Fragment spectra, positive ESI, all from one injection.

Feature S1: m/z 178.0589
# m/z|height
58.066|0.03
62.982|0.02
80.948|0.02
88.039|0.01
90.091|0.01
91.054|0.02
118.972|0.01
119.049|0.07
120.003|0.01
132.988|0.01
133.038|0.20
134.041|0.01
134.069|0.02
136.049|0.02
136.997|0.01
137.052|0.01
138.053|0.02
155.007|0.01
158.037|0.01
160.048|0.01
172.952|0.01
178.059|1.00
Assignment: Ion C6H9N3NaO2+, likely [M+Na]+ of C6H9N3O2; structure open. Retention 16 s.
Candidates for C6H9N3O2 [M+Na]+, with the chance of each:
histidine, NC(Cc1c[nH]cn1)C(=O)O (19%)
not listed (81%)
Fragment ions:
58.066: C3H8N+
88.039: C3H6NO2+
133.038: C5H6N2NaO+
134.069: C5H9N3Na+
136.049: C4H7N3NaO+
138.053: C5H9NNaO2+
160.048: C6H7N3NaO+
178.059: C6H9N3NaO2+ (precursor)

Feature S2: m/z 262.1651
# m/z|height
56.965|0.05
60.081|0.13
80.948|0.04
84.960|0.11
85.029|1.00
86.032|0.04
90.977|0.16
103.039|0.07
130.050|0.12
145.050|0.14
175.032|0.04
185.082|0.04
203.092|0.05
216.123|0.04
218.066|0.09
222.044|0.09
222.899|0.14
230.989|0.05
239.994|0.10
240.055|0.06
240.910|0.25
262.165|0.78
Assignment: Fragments are those of a acylcarnitine. Mass fits CAR 5:0;O, C12H23NO5, as [M+H]+. Only the carbons, unsaturation and extra oxygens of the chain are known. Retention 31 s.
Fragment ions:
60.081: C3H10N+
85.029: C4H5O2+
103.039: C4H7O3+
130.050: C5H8NO3+
145.050: C6H9O4+
203.092: C9H15O5+
216.123: C10H18NO4+
262.165: C12H24NO5+ (precursor)

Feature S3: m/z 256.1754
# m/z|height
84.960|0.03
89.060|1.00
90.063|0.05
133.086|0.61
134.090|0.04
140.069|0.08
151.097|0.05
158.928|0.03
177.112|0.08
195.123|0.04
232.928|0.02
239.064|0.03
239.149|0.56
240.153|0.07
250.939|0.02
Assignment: Best structure, with high confidence: pentaethylene glycol, OCCOCCOCCOCCOCCO (C10H22O6, [M+NH4]+). Class: Organooxygen compounds. Retention 55 s.
Candidates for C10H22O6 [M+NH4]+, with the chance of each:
pentaethylene glycol, OCCOCCOCCOCCOCCO (90%)
not listed (10%)
Fragment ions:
89.060: C4H9O2+ (piece *CCOCCO)
133.086: C6H13O3+ (piece *CCOCCOCCO)
151.097: C6H15O4+ (piece *OCCOCCOCCO)
177.112: C8H17O4+ (piece *CCOCCOCCOCCO)
195.123: C8H19O5+ (piece *OCCOCCOCCOCCO)
239.149: C10H23O6+

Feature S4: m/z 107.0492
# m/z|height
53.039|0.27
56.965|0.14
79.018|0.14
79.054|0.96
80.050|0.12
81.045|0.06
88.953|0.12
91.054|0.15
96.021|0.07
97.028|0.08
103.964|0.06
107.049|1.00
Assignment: The ion is C7H7O+. Retention 60 s.
Fragment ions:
53.039: C4H5+
79.018: C5H3O+
79.054: C6H7+
107.049: C7H7O+ (precursor)

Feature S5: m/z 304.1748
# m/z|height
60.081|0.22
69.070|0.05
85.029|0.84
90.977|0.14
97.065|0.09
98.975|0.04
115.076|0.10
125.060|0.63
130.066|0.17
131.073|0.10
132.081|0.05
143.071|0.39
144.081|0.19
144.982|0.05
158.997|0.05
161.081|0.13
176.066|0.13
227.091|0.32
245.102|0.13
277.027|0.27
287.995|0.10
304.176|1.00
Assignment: acylcarnitine; CAR 7:1;O2; C14H25NO6; [M+H]+. Retention 65 s.
Fragment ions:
60.081: C3H10N+
69.070: C5H9+
85.029: C4H5O2+
97.065: C6H9O+
115.076: C6H11O2+
125.060: C7H9O2+
130.066: C9H8N+
131.073: C9H9N+•
132.081: C9H10N+
143.071: C7H11O3+
144.081: C10H10N+
161.081: C7H13O4+
227.091: C11H15O5+
245.102: C11H17O6+
304.176: C14H26NO6+ (precursor)

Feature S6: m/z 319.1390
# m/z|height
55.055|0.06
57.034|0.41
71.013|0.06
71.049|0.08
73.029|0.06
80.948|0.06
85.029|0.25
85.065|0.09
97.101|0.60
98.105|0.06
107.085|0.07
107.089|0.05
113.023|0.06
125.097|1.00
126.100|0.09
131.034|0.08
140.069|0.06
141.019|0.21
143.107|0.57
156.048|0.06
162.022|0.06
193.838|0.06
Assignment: The ion is C14H23O8+. Retention 72 s.
Fragment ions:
55.055: C4H7+
57.034: C3H5O+
71.013: C3H3O2+
71.049: C4H7O+
73.029: C3H5O2+
85.029: C4H5O2+
85.065: C5H9O+
97.101: C7H13+
107.085: C8H11+
113.023: C5H5O3+
125.097: C8H13O+
131.034: C5H7O4+
141.019: C6H5O4+
143.107: C8H15O2+

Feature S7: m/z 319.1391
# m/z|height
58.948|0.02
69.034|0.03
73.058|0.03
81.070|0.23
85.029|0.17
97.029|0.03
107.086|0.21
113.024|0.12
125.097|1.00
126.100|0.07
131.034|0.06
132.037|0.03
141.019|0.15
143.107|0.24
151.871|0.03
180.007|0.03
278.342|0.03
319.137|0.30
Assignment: The ion is C14H23O8+. Retention 97 s.
Fragment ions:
81.070: C6H9+
85.029: C4H5O2+
107.086: C8H11+
113.024: C5H5O3+
125.097: C8H13O+
131.034: C5H7O4+
141.019: C6H5O4+
143.107: C8H15O2+
319.137: C14H23O8+ (precursor)

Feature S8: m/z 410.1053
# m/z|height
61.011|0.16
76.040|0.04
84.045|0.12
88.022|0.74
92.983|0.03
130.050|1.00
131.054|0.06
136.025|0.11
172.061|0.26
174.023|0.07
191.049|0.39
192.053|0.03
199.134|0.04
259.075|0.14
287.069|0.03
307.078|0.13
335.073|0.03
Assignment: Ion C14H24N3O7S2+, likely [M+H]+ of C14H23N3O7S2; structure open. Class: Carboxylic acids and derivatives. Retention 99 s.
Candidates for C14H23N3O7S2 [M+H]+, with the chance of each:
CSCSCC(NC(=O)CCC(NC(C)=O)C(=O)O)C(=O)NCC(=O)O (in silico) (21%)
CSCSCC(NC(=O)C(CCC(=O)O)NC(C)=O)C(=O)NCC(=O)O (8%)
not listed (71%)
Fragment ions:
61.011: C2H5S+
84.045: C4H6NO+
88.022: C3H6NS+
130.050: C5H8NO3+
136.025: C4H10NS2+
172.061: C7H10NO4+
174.023: C6H8NO3S+
259.075: C10H15N2O4S+
307.078: C11H19N2O4S2+

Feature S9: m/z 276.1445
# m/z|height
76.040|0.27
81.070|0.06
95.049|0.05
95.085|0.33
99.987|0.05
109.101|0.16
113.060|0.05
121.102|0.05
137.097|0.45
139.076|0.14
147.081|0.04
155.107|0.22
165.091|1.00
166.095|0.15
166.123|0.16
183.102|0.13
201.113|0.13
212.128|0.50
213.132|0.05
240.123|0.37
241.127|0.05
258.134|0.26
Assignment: Ion C12H22NO6+, likely [M+H]+ of C12H21NO6; structure open. Class: Carboxylic acids and derivatives. Retention 102 s.
Fragment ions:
76.040: C2H6NO2+
81.070: C6H9+
95.049: C6H7O+
95.085: C7H11+
109.101: C8H13+
113.060: C6H9O2+
121.102: C9H13+
137.097: C9H13O+
139.076: C8H11O2+
155.107: C9H15O2+
165.091: C10H13O2+
166.123: C10H16NO+
183.102: C10H15O3+
201.113: C10H17O4+
212.128: C11H18NO3+
240.123: C12H18NO4+
258.134: C12H20NO5+

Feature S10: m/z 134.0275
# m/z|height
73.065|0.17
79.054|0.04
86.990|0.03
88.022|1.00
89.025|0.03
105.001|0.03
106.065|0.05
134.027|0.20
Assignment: The ion is C4H8NO2S+. Class: Carboxylic acids and derivatives. May be an in-source fragment. Retention 105 s.
Fragment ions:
88.022: C3H6NS+
134.027: C4H8NO2S+ (precursor)

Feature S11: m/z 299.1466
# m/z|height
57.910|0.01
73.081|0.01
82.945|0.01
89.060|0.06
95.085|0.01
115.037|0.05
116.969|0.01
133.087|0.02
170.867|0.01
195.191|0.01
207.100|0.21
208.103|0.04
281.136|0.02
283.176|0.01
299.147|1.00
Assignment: Ion C13H24NaO6+, likely [M+Na]+ of C13H24O6; structure open. Retention 105 s.
Fragment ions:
89.060: C4H9O2+
95.085: C7H11+
115.037: C3H8NaO3+
133.087: C6H13O3+
207.100: C10H16NaO3+
281.136: C13H22NaO5+
299.147: C13H24NaO6+ (precursor)

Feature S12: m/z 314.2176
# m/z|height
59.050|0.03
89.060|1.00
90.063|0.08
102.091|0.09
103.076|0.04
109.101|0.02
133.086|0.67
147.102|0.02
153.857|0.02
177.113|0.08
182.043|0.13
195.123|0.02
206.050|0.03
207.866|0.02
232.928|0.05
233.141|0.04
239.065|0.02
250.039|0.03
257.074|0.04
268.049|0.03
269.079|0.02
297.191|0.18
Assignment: Ion C13H32NO7+, likely [M+NH4]+ of C13H28O7; structure open. Class: Organooxygen compounds. Retention 111 s.
Candidates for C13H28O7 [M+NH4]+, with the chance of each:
hexaethylene glycol monomethyl ether, COCCOCCOCCOCCOCCOCCO (30%)
OCCCOCCOCCOCCOCCOCCO (25%)
CC(O)COCCOCCOCCOCCOCCO (7%)
not listed (38%)
Fragment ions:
89.060: C4H9O2+
133.086: C6H13O3+
297.191: C13H29O7+

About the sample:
Species: Mus musculus
MS platform: Q Exactive
Material: blood plasma
Time: 10 weeks
Dataset: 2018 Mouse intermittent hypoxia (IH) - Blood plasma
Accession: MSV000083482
